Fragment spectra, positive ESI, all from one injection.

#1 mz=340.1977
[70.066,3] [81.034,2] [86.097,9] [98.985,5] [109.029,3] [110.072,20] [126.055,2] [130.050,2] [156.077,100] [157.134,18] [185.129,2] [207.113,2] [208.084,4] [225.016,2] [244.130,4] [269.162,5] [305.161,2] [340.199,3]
C15H26N5O4+; most likely C15H25N5O4 as [M+H]+. No structure assigned. (p = 0.94). Observed at 182 s.
Peak assignments: 86.097 C5H12N+ | 110.072 C5H8N3+ | 156.077 C6H10N3O2+ | 157.134 C8H17N2O+ | 208.084 C8H10N5O2+ | 244.130 C10H18N3O4+ (C5H8N2 lost) | 269.162 C12H21N4O3+ (C3H5NO lost) | 340.199 C15H26N5O4+ (precursor)

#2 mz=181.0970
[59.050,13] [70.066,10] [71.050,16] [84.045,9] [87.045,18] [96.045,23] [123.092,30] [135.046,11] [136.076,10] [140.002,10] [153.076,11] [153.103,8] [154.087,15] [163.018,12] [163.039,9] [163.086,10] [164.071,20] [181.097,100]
Ion formula C9H13N2O2+; adduct and structure open. (p = 1.00). Observed at 183 s.
Peak assignments: 59.050 C3H7O+ | 70.066 C4H8N+ | 71.050 C4H7O+ | 84.045 C4H6NO+ (C5H7NO lost) | 87.045 C4H7O2+ (C5H6N2 lost) | 96.045 C5H6NO+ (C4H7NO lost) | 123.092 C7H11N2+ (C2H2O2 lost) | 136.076 C8H10NO+ (CH3NO lost) | 153.103 C8H13N2O+ (CO lost) | 154.087 C8H12NO2+ (HCN lost) | 164.071 C9H10NO2+ (NH3 lost) | 181.097 C9H13N2O2+ (precursor)

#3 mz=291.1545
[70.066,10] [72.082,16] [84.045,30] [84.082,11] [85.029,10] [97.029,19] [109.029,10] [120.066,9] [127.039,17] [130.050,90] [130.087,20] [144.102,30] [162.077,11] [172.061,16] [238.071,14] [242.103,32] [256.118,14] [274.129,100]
Ion formula C12H23N2O6+; adduct and structure open. Likely class: Carboxylic acids and derivatives. (p = 0.97). Observed at 182 s.
Peak assignments: 70.066 C4H8N+ | 72.082 C4H10N+ | 84.045 C4H6NO+ | 84.082 C5H10N+ | 85.029 C4H5O2+ | 97.029 C5H5O2+ | 109.029 C6H5O2+ | 120.066 C4H10NO3+ | 127.039 C6H7O3+ | 130.050 C5H8NO3+ | 130.087 C6H12NO2+ | 144.102 C7H14NO2+ | 162.077 C6H12NO4+ | 172.061 C7H10NO4+ | 242.103 C11H16NO5+ (CH7NO lost) | 274.129 C12H20NO6+ (NH3 lost)

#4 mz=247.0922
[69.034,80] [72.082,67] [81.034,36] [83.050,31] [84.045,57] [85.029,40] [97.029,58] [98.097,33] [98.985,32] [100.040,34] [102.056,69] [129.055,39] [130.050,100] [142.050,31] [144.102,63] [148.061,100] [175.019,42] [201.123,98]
C9H15N2O6+; most likely C9H14N2O6 as [M+H]+. No structure assigned. Likely class: Carboxylic acids and derivatives. (p = 0.97). Observed at 183 s.
Peak assignments: 69.034 C4H5O+ | 72.082 C4H10N+ | 81.034 C5H5O+ | 83.050 C5H7O+ | 84.045 C4H6NO+ | 85.029 C4H5O2+ | 97.029 C5H5O2+ | 98.097 C6H12N+ | 100.040 C4H6NO2+ | 102.056 C4H8NO2+ | 129.055 C6H9O3+ | 130.050 C5H8NO3+ | 142.050 C6H8NO3+ | 144.102 C7H14NO2+ | 148.061 C5H10NO4+ (C4H5NO2 lost)

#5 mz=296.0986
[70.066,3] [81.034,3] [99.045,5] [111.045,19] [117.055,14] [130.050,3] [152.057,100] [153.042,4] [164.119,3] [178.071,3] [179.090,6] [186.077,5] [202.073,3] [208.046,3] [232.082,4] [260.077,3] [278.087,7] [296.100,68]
C11H14N5O5+; most likely C11H13N5O5 as [M+H]+. No structure assigned. (p = 0.90). Observed at 183 s.
Peak assignments: 99.045 C5H7O2+ | 111.045 C6H7O2+ | 117.055 C5H9O3+ | 152.057 C5H6N5O+ | 186.077 C8H12NO4+ | 296.100 C11H14N5O5+ (precursor)

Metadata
Source given for the study: cereal vinegar sediment (food)
MS platform: Q Exactive HF-X
Method: positive mode, HSS T3, Q Exactive HF-X
Material: cereal vinegar sediment
Extract: 80% methanol
Title: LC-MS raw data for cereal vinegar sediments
